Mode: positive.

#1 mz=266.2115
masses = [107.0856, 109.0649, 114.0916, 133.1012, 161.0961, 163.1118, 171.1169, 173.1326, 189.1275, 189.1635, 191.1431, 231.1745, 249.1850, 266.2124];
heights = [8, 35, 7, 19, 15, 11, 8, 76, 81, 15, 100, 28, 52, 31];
assignment = ["C8H11+", "C7H9O+", "", "", "", "C11H15O+", "C13H15+ (C3H13NO2 lost)", "C13H17+ (C3H11NO2 lost)", "C13H17O+ (C3H11NO lost)", "C14H21+ (C2H7NO2 lost)", "C13H19O+ (C3H9NO lost)", "C16H23O+ (H2O + NH3 lost)", "C16H25O2+ (NH3 lost)", "C16H28NO2+ precursor"]
Interpretation: The ion is C16H28NO2+. Retention time: 9.5 min.

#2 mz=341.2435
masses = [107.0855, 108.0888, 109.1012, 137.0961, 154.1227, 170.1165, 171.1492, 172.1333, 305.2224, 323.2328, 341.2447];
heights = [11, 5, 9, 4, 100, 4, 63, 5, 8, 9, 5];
assignment = ["C8H11+", "", "C8H13+", "C9H13O+", "C9H16NO+", "", "C9H19N2O+", "C9H18NO2+", "C18H29N2O2+ (2 H2O lost)", "C18H31N2O3+ (H2O lost)", "C18H33N2O4+ precursor"]
Interpretation: Ion C18H33N2O4+, likely [M+H]+ of C18H32N2O4; structure open. Retention time: 6.4 min.

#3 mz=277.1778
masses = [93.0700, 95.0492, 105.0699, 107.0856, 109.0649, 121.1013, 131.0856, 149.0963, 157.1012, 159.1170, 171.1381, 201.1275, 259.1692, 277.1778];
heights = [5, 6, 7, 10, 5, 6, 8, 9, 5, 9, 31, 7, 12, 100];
assignment = ["C7H9+", "C6H7O+", "C8H9+", "C8H11+", "C7H9O+", "", "C10H11+", "C10H13O+", "C12H13+", "C12H15+", "C10H19O2+", "", "", "C15H26NaO3+ precursor"]
Interpretation: The ion is C15H26NaO3+. Another ion of the same compound would help confirm this. Retention time: 8.9 min.

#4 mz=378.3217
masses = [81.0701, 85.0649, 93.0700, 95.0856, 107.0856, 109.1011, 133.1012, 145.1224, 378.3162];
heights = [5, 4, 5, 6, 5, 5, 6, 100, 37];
assignment = ["C6H9+", "C5H9O+", "C7H9+", "C7H11+", "C8H11+", "C8H13+", "", "C8H17O2+", ""]
Interpretation: The ion is C20H44NO5+. Another ion of the same compound would help confirm this. Retention time: 10.4 min.

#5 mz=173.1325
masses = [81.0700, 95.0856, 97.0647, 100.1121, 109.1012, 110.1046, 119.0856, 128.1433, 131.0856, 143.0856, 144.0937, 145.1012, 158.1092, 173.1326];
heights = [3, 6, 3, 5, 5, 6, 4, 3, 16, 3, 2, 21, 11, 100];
assignment = ["C6H9+ (C7H8 lost)", "C7H11+ (C6H6 lost)", "", "", "C8H13+ (C5H4 lost)", "", "C9H11+ (C4H6 lost)", "", "C10H11+ (C3H6 lost)", "C11H11+ (C2H6 lost)", "C11H12+•", "C11H13+ (C2H4 lost)", "C12H14+•", "C13H17+ precursor"]
Interpretation: The ion is C13H17+. Retention time: 8.8 min.

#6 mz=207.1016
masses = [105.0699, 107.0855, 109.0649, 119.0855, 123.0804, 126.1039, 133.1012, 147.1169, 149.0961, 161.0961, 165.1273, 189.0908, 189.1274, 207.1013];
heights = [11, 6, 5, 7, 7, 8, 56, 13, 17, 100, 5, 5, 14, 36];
assignment = ["", "C8H11+", "C7H9O+ (C5H6O2 lost)", "C9H11+ (C3H4O3 lost)", "", "", "", "", "C10H13O+ (C2H2O2 lost)", "C11H13O+ (CH2O2 lost)", "", "C12H13O2+ (H2O lost)", "", "C12H15O3+ precursor"]
Interpretation: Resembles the [M+H]+ spectrum of 2-(hydroxymethyl)benzoic acid (O=C(O)c1ccccc1CO, m/z 153.0546); the precursor differs by +C4H6. Likely C12H14O3, observed as [M+H]+. The scaffold is a hypothesis. Retention time: 5.3 min.

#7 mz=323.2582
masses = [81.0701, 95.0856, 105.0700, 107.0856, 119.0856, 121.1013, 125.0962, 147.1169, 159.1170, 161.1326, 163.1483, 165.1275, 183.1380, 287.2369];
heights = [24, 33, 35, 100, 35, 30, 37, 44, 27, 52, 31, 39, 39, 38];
assignment = ["C6H9+", "C7H11+", "C8H9+", "C8H11+", "C9H11+", "", "C8H13O+", "C11H15+", "C12H15+", "C12H17+", "C12H19+", "C11H17O+", "C11H19O2+", "C20H31O+ (2 H2O lost)"]
Interpretation: The ion is C20H35O3+. Retention time: 6.5 min.

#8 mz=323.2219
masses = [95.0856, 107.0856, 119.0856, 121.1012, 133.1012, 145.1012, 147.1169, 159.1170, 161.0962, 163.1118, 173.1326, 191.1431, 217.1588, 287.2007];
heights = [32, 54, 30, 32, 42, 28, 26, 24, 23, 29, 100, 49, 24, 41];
assignment = ["C7H11+", "C8H11+", "C9H11+", "", "", "C11H13+", "C11H15+", "C12H15+", "C11H13O+", "C11H15O+", "C13H17+", "C13H19O+", "C15H21O+", "C19H27O2+ (2 H2O lost)"]
Interpretation: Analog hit: Walleminone | C=C1CC(O)C(O)C(C)C(=O)CC2C1CC2(C)C | [M+H-H2O]+ | delta +88.0524 | +C4H8O2. Ion formula C19H31O4+. The link is tentative. Retention time: 8.6 min.

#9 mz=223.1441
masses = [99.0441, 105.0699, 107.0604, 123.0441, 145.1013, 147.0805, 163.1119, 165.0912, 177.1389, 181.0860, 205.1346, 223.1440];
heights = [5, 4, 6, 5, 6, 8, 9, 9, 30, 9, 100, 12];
assignment = ["C5H7O2+", "C8H9+", "C6H7N2+", "C7H7O2+", "C11H13+ (CH6N2O2 lost)", "C10H11O+ (C2H8N2O lost)", "C11H15O+ (CH4N2O lost)", "C10H13O2+ (C2H6N2 lost)", "C11H17N2+ (CH2O2 lost)", "", "C12H17N2O+ (H2O lost)", "C12H19N2O2+ precursor"]
Interpretation: The ion is C12H19N2O2+. Retention time: 5.0 min.

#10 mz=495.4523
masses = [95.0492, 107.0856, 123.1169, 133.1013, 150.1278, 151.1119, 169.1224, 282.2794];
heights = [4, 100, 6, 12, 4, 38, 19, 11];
assignment = ["C6H7O+", "C8H11+", "C9H15+", "", "C10H16N+", "C10H15O+", "C10H17O2+", "C18H36NO+"]
Interpretation: Level 4: C30H58N2O3 | [M+H]+. Retention time: 11.5 min.

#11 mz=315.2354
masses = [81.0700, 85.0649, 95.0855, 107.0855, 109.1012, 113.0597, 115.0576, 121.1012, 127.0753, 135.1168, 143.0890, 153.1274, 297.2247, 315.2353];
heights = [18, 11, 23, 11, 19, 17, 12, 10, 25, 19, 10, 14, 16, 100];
assignment = ["C6H9+", "C5H9O+", "C7H11+", "C8H11+", "C8H13+", "C6H9O2+", "C6H11S+", "", "C7H11O2+", "C10H15+", "C8H15S+", "C10H17O+", "C18H33OS+ (H2O lost)", "C18H35O2S+ precursor"]
Interpretation: The ion is best explained as C18H35O2S+. Retention time: 9.9 min.

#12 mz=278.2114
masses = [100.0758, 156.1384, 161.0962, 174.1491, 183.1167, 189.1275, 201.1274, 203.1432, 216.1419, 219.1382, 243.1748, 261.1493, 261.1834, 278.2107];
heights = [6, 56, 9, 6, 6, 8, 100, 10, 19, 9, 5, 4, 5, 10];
assignment = ["", "C9H18NO+", "C11H13O+", "C9H20NO2+", "C14H15+ (C3H13NO2 lost)", "C13H17O+ (C4H11NO lost)", "C14H17O+ (C3H11NO lost)", "C14H19O+ (C3H9NO lost)", "", "C14H19O2+ (C3H9N lost)", "C17H23O+ (H2O + NH3 lost)", "", "", "C17H28NO2+ precursor"]
Interpretation: The ion is C17H28NO2+. Retention time: 9.6 min.

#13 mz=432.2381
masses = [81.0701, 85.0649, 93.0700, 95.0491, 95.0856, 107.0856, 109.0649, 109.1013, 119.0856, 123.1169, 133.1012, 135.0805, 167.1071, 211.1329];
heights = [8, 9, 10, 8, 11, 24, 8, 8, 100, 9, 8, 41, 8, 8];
assignment = ["C6H9+", "C5H9O+", "C7H9+", "C6H7O+", "C7H11+", "C8H11+", "C7H9O+", "C8H13+", "C9H11+", "C9H15+", "", "C9H11O+", "C10H15O2+", "C12H19O3+"]
Interpretation: The ion is C24H34NO6+. Retention time: 9.8 min.

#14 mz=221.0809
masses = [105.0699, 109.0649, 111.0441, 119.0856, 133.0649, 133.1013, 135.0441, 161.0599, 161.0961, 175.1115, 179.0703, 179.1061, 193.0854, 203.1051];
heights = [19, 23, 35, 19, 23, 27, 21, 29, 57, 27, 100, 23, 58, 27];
assignment = ["C8H9+", "C7H9O+", "C6H7O2+", "C9H11+", "C9H9O+ (C3H4O3 lost)", "", "C8H7O2+ (C4H6O2 lost)", "C10H9O2+ (C2H4O2 lost)", "", "", "C10H11O3+ (C2H2O lost)", "", "C11H13O3+ (CO lost)", ""]
Interpretation: The ion is C12H13O4+. Retention time: 4.0 min.

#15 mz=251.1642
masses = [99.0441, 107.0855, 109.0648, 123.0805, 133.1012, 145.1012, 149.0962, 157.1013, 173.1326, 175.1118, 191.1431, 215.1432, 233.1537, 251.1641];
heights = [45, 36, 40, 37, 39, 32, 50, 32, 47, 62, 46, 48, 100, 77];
assignment = ["C5H7O2+", "C8H11+", "C7H9O+", "", "", "C11H13+", "C10H13O+", "", "C13H17+ (C2H6O3 lost)", "C12H15O+ (C3H8O2 lost)", "C13H19O+ (C2H4O2 lost)", "C15H19O+ (2 H2O lost)", "C15H21O2+ (H2O lost)", "C15H23O3+ precursor"]
Interpretation: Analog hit: artemisinin | CC1CCC2C(C)C(=O)OC3OC4(C)CCC1C32OO4 | [M+H-H2O]+ | delta -13.9793 | +H2 -O. Ion formula C15H23O3+. The scaffold is a hypothesis. Retention time: 7.0 min.

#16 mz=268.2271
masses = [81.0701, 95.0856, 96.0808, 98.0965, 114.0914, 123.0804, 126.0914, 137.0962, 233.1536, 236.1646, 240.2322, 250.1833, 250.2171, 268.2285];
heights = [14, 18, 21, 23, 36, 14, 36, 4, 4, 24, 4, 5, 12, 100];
assignment = ["C6H9+", "C7H11+", "C6H10N+", "C6H12N+", "C6H12NO+", "", "C7H12NO+", "C9H13O+", "", "", "C15H30NO+ (CO lost)", "", "C16H28NO+ (H2O lost)", "C16H30NO2+ precursor"]
Interpretation: The ion is C16H30NO2+. Retention time: 9.0 min.

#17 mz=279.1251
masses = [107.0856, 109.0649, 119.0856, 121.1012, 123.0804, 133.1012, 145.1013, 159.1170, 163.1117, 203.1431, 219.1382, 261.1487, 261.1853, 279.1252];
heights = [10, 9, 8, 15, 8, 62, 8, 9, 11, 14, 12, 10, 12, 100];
assignment = ["C8H11+", "C7H9O+", "C9H11+", "", "", "", "", "", "", "", "", "", "", "C11H20N4NaOS+ precursor"]
Interpretation: Ion C11H20N4NaOS+, likely [M+Na]+ of C11H20N4OS; structure open. Another ion of the same compound would help confirm this. Retention time: 8.4 min.

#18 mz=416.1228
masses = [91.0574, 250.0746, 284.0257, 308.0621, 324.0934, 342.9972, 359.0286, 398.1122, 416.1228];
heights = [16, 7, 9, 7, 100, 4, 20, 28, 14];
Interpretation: Unassigned. Retention time: 9.0 min.

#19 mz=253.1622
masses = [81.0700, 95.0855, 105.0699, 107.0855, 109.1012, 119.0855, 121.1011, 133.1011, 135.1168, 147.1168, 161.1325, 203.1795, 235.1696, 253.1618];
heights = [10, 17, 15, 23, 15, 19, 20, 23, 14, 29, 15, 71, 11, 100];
assignment = ["C6H9+", "C7H11+", "C8H9+", "C8H11+", "C8H13+", "C9H11+", "", "", "C10H15+", "C11H15+", "C12H17+ (C3H8OS lost)", "C15H23+ (H2OS lost)", "", "C15H25OS+ precursor"]
Interpretation: Tentative composition C15H25OS+. Retention time: 9.7 min.

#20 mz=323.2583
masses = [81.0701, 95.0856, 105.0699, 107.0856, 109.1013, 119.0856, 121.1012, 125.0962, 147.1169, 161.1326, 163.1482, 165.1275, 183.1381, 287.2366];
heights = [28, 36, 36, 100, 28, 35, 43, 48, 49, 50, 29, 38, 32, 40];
assignment = ["C6H9+", "C7H11+", "C8H9+", "C8H11+", "C8H13+", "C9H11+", "", "C8H13O+", "C11H15+", "C12H17+", "C12H19+", "C11H17O+", "C11H19O2+", "C20H31O+ (2 H2O lost)"]
Interpretation: The ion is C20H35O3+. Retention time: 7.4 min.

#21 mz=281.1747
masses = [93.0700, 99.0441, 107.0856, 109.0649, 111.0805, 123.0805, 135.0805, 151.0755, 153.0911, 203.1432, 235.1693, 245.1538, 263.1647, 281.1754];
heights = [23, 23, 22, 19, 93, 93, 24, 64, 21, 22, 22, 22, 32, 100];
assignment = ["C7H9+", "", "C8H11+", "C7H9O+", "C7H11O+", "", "C9H11O+", "C9H11O2+", "", "C14H19O+ (C2H6O3 lost)", "C15H23O2+ (CH2O2 lost)", "C16H21O2+ (2 H2O lost)", "C16H23O3+ (H2O lost)", "C16H25O4+ precursor"]
Interpretation: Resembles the [M+H-H2O]+ spectrum of Dihydroartemisinin (CC1CCC2C(C)C(O)OC3OC4(C)CCC1C32OO4, m/z 267.1591); the precursor differs by +CH2. Ion formula C16H25O4+. The link is tentative. Retention time: 7.2 min.

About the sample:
Source given for the study: environmental samples
Acquired on: Q Exactive
Study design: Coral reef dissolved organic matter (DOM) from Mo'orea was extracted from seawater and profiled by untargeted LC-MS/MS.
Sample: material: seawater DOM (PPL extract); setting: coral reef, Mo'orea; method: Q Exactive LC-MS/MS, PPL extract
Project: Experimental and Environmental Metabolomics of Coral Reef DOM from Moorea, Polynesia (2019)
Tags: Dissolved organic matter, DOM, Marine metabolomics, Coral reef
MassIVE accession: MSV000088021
